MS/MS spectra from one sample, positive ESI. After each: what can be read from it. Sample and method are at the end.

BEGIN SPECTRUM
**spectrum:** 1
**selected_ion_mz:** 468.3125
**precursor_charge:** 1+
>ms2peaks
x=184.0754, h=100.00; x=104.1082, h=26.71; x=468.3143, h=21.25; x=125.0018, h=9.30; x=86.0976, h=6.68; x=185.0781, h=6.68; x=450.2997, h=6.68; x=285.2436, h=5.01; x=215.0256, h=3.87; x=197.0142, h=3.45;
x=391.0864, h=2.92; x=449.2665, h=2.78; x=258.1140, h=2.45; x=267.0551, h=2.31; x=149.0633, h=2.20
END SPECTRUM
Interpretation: Diagnostic: 104.1082 choline. C22H46NO7P, seen as [M+H]+: LPC 14:0. RT 5.9 min.

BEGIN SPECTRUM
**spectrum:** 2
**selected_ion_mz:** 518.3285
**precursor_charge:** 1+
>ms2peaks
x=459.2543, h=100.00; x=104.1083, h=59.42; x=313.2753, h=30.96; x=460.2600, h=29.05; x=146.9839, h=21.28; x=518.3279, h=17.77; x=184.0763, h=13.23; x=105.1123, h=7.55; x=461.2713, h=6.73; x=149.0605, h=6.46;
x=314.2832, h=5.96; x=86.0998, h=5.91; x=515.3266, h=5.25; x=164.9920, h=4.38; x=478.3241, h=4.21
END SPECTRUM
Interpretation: Assigned ions: 459.2543 C21H41NaO7P+, 313.2753 C19H37O3+, 184.0763 C12H10NO+, 104.1083 C5H14NO+. [M+Na]+ of LPC 16:0, C24H50NO7P. RT 6.5 min.

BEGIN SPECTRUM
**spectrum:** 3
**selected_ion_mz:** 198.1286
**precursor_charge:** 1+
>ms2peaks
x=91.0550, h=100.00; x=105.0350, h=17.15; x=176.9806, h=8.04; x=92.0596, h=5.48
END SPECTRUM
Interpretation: The ion is C14H16N+. RT 3.2 min.

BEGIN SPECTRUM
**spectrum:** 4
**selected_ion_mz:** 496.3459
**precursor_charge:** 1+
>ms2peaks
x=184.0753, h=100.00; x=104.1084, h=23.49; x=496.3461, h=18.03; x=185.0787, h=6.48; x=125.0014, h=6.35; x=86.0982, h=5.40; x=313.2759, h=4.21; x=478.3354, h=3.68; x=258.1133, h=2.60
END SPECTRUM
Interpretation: Assigned ions: 313.2759 C19H37O3+, 125.0014 C2H6O4P+, 104.1084 C5H14NO+, 86.0982 C5H12N+. The ion is C24H51NO7P+. Class: Glycerophospholipids. RT 6.5 min.

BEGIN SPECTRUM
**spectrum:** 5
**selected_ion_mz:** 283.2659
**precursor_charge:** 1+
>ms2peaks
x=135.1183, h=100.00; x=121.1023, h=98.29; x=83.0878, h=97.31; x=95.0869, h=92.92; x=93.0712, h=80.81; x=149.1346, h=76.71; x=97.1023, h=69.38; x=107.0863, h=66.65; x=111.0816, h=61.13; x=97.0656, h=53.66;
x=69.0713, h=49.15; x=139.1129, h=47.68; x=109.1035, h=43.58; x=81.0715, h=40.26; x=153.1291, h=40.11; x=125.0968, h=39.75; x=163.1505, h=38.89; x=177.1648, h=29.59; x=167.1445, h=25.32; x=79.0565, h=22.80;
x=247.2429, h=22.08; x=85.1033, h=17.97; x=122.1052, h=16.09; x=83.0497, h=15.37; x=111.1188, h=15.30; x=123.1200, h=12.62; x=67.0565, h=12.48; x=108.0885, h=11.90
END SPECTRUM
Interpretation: Fragments: 135.1183 C10H15+, 121.1023 C9H13+, 95.0869 C7H11+, 93.0712 C7H9+. The ion is C18H35O2+. RT 7.2 min.

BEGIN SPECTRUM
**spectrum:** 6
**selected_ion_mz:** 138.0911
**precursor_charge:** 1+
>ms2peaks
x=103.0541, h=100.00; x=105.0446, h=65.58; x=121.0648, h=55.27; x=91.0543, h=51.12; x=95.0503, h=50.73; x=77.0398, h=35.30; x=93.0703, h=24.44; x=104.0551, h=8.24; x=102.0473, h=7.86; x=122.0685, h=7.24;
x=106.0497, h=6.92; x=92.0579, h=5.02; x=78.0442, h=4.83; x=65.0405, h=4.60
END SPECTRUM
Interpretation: Fragment formulas: 121.0648 C8H9O+, 103.0541 C8H7+, 95.0503 C6H7O+, 93.0703 C7H9+, 91.0543 C7H7+, 77.0398 C6H5+. Putatively Tyramine (C8H11NO, [M+H]+): NCCc1ccc(O)cc1 Could also be m-Tyramine (NCCc1cccc(O)c1). RT 0.4 min.

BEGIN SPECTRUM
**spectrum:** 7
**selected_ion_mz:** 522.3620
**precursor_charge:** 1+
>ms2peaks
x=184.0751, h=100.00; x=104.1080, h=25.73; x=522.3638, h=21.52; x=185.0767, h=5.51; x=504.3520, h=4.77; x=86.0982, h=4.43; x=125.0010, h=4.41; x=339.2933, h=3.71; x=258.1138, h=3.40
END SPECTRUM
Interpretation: Fragments: 504.3520 C26H51NO6P+, 104.1080 C5H14NO+, 86.0982 C5H12N+. The ion is C26H53NO7P+. Class: Glycerophospholipids. RT 6.7 min.

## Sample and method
Organism or sample type: Homo sapiens
MS platform: maXis
Preparation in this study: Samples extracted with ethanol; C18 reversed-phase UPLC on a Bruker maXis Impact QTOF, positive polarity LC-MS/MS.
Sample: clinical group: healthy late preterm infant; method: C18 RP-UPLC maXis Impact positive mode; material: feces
